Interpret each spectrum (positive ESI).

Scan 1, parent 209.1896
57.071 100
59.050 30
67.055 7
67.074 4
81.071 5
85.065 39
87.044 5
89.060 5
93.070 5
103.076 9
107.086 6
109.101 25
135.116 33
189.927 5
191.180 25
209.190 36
Ion formula C14H25O+; adduct and structure open. RT = 9.9 min.
Annotated peaks: 57.071 C4H9+; 59.050 C3H7O+; 67.055 C5H7+; 81.071 C6H9+; 85.065 C5H9O+; 93.070 C7H9+; 107.086 C8H11+; 109.101 C8H13+; 135.116 C10H15+ loss of C4H10O; 191.180 C14H23+ loss of H2O; 209.190 C14H25O+ (precursor)

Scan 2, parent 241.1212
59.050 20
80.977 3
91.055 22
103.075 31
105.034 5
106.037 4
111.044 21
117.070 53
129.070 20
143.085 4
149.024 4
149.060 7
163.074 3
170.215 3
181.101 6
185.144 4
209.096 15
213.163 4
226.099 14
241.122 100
Ion formula C16H17O2+; adduct and structure open. RT = 10.0 min.
Annotated peaks: 59.050 C3H7O+; 91.055 C7H7+; 103.075 C5H11O2+; 105.034 C7H5O+; 111.044 C6H7O2+; 117.070 C9H9+; 129.070 C10H9+; 143.085 C11H11+ loss of C5H6O2; 149.060 C9H9O2+ loss of C7H8; 163.074 C10H11O2+ loss of C6H6; 181.101 C14H13+ loss of C2H4O2; 209.096 C15H13O+ loss of CH4O; 226.099 C15H14O2+•; 241.122 C16H17O2+ (precursor)

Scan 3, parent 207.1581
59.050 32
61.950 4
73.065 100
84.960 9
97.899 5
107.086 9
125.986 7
Ion C10H23O4+, likely [M+H]+ of C10H22O4; structure open. Class: Organooxygen compounds. RT = 10.1 min.
Annotated peaks: 59.050 C3H7O+; 73.065 C4H9O+; 107.086 C8H11+
Structure candidates for C10H22O4 [M+H]+, most likely first: COCC(C)OCC(C)OCC(C)O: 44%; 2-[2-(2-methoxypropoxy)propoxy]propan-1-ol, COC(C)COC(C)COC(C)CO: 4%; other: 52%

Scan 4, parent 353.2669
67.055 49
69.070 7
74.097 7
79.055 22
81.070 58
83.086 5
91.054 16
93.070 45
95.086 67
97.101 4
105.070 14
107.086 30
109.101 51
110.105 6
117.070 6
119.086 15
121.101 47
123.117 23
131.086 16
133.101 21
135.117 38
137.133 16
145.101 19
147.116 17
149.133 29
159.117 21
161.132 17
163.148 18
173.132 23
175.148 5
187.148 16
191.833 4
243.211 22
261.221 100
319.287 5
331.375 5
[M+H]+ of MG 18:3, C21H36O4. RT = 10.1 min.
Annotated peaks: 67.055 C5H7+; 69.070 C5H9+; 79.055 C6H7+; 81.070 C6H9+; 83.086 C6H11+; 91.054 C7H7+; 93.070 C7H9+; 95.086 C7H11+; 97.101 C7H13+; 105.070 C8H9+; 107.086 C8H11+; 109.101 C8H13+; 117.070 C9H9+; 119.086 C9H11+; 121.101 C9H13+; 123.117 C9H15+; 131.086 C10H11+; 133.101 C10H13+; 135.117 C10H15+; 137.133 C10H17+; 145.101 C11H13+; 147.116 C11H15+; 149.133 C11H17+; 159.117 C12H15+; 161.132 C12H17+; 163.148 C12H19+; 173.132 C13H17+; 175.148 C13H19+; 187.148 C14H19+; 243.211 C18H27+; 261.221 C18H29O+ loss of C3H8O3

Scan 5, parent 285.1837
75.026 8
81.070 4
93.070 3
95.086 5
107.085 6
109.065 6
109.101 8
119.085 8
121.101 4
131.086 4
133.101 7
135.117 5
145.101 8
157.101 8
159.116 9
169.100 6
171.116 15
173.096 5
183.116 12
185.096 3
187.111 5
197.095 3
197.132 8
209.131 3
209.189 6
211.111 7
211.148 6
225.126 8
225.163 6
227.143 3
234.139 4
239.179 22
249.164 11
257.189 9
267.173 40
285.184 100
Ion formula C19H25O2+; adduct and structure open. RT = 10.2 min.
Annotated peaks: 81.070 C6H9+; 93.070 C7H9+; 95.086 C7H11+; 107.085 C8H11+; 109.065 C7H9O+; 109.101 C8H13+; 119.085 C9H11+; 121.101 C9H13+; 131.086 C10H11+; 133.101 C10H13+; 135.117 C10H15+; 145.101 C11H13+; 157.101 C12H13+; 159.116 C12H15+; 169.100 C13H13+; 171.116 C13H15+; 173.096 C12H13O+; 183.116 C14H15+; 185.096 C13H13O+; 187.111 C13H15O+ loss of C6H10O; 197.095 C14H13O+ loss of C5H12O; 197.132 C15H17+ loss of C4H8O2; 211.111 C15H15O+ loss of C4H10O; 211.148 C16H19+ loss of C3H6O2; 225.126 C16H17O+ loss of C3H8O; 225.163 C17H21+ loss of C2H4O2; 227.143 C16H19O+ loss of C3H6O; 234.139 C18H18+•; 239.179 C18H23+ loss of CH2O2; 249.164 C19H21+ loss of 2 H2O; 257.189 C18H25O+ loss of CO; 267.173 C19H23O+ loss of H2O; 285.184 C19H25O2+ (precursor)

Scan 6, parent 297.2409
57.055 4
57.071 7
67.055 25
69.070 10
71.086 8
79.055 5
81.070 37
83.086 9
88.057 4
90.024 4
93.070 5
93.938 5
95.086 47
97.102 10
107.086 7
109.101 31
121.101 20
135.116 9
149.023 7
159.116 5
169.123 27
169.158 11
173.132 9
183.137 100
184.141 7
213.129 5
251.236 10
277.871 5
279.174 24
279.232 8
Ion formula C18H33O3+; adduct and structure open. RT = 10.3 min.
Annotated peaks: 57.071 C4H9+; 67.055 C5H7+; 69.070 C5H9+; 71.086 C5H11+; 79.055 C6H7+; 81.070 C6H9+; 83.086 C6H11+; 93.070 C7H9+; 95.086 C7H11+; 97.102 C7H13+; 107.086 C8H11+; 109.101 C8H13+; 121.101 C9H13+; 135.116 C10H15+; 159.116 C12H15+; 169.123 C10H17O2+; 169.158 C11H21O+; 183.137 C11H19O2+; 251.236 C17H31O+ loss of CH2O2; 279.232 C18H31O2+ loss of H2O

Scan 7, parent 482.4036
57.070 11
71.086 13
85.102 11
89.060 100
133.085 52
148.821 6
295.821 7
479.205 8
Ion C25H56NO7+, likely [M+NH4]+ of C25H52O7; structure open. RT = 10.3 min.
Annotated peaks: 57.070 C4H9+; 71.086 C5H11+; 85.102 C6H13+
Structure candidates for C25H52O7 [M+NH4]+, most likely first: CCCCCCCCCCCCCOCCOCCOCCOCCOCCOCCO: 30%; CC(C)CCCCCCCCCCOCCOCCOCCOCCOCCOCCO: 11%; other: 59%

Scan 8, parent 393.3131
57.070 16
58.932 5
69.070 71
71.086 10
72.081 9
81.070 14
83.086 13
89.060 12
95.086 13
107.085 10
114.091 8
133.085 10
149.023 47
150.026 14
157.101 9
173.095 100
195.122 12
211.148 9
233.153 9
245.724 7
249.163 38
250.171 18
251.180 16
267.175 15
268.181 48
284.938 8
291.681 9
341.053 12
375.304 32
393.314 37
Tentative composition C28H41O+. RT = 10.3 min.
Annotated peaks: 57.070 C4H9+; 69.070 C5H9+; 71.086 C5H11+; 81.070 C6H9+; 83.086 C6H11+; 95.086 C7H11+; 107.085 C8H11+; 157.101 C12H13+; 173.095 C12H13O+; 211.148 C16H19+; 249.163 C19H21+; 250.171 C19H22+•; 251.180 C19H23+; 267.175 C19H23O+; 268.181 C19H24O+•; 375.304 C28H39+ loss of H2O; 393.314 C28H41O+ (precursor)

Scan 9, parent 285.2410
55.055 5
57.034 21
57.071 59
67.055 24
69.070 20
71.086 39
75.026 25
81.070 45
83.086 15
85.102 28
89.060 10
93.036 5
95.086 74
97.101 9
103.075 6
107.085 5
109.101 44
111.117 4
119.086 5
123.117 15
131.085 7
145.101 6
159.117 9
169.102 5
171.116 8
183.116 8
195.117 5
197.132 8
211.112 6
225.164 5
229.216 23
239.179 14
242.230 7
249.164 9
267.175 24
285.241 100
Ion formula C17H33O3+; adduct and structure open. Class: Glycerolipids. RT = 10.3 min.
Annotated peaks: 55.055 C4H7+; 57.034 C3H5O+; 57.071 C4H9+; 67.055 C5H7+; 69.070 C5H9+; 71.086 C5H11+; 81.070 C6H9+; 83.086 C6H11+; 85.102 C6H13+; 95.086 C7H11+; 97.101 C7H13+; 103.075 C5H11O2+; 107.085 C8H11+; 109.101 C8H13+; 111.117 C8H15+; 119.086 C9H11+; 123.117 C9H15+; 131.085 C10H11+; 145.101 C11H13+; 229.216 C14H29O2+ loss of C3H4O; 285.241 C17H33O3+ (precursor)

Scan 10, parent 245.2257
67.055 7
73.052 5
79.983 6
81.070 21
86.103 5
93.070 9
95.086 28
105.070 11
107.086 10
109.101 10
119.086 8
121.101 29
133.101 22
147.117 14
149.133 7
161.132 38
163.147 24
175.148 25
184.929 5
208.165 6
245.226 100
Ion formula C18H29+; adduct and structure open. RT = 10.5 min.
Annotated peaks: 67.055 C5H7+; 81.070 C6H9+; 93.070 C7H9+; 95.086 C7H11+; 105.070 C8H9+; 107.086 C8H11+; 109.101 C8H13+; 119.086 C9H11+; 121.101 C9H13+; 133.101 C10H13+; 147.117 C11H15+ loss of C7H14; 149.133 C11H17+ loss of C7H12; 161.132 C12H17+ loss of C6H12; 163.147 C12H19+ loss of C6H10; 175.148 C13H19+ loss of C5H10; 245.226 C18H29+ (precursor)
Structure candidates for C18H30O [M+H-H2O]+, most likely first: octadeca-7,9,12,15-tetraen-6-ol, CCC=CCC=CCC=CC=CC(O)CCCCC: 44%; octadeca-3,6,10,12-tetraen-9-ol, CCC=CCC=CCC(O)C=CC=CCCCCC: 6%; octadeca-4,6,9,12-tetraen-3-ol, CCCCCC=CCC=CCC=CC=CC(O)CC: 4%; other: 46%

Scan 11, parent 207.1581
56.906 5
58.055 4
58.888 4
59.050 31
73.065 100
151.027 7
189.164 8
Ion C10H23O4+, likely [M+H]+ of C10H22O4; structure open. RT = 10.6 min.
Annotated peaks: 59.050 C3H7O+; 73.065 C4H9O+
Structure candidates for C10H22O4 [M+H]+, most likely first: COCC(C)OCC(C)OCC(C)O: 44%; 2-[2-(2-methoxypropoxy)propoxy]propan-1-ol, COC(C)COC(C)COC(C)CO: 4%; other: 52%

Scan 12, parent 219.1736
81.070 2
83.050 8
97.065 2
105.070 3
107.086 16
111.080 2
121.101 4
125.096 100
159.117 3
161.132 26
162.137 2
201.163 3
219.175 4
Ion formula C15H23O+; adduct and structure open. RT = 10.6 min.
Annotated peaks: 83.050 C5H7O+; 107.086 C8H11+; 121.101 C9H13+ loss of C6H10O; 125.096 C8H13O+ loss of C7H10; 161.132 C12H17+ loss of C3H6O; 219.175 C15H23O+ (precursor)

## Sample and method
Organisms in the study include: Bacteria, Fungi
Acquired on: Q Exactive Plus
Study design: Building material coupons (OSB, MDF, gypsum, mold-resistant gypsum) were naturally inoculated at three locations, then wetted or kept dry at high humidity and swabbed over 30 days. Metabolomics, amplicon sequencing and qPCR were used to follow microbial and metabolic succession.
Material: building material coupon swab
Setting: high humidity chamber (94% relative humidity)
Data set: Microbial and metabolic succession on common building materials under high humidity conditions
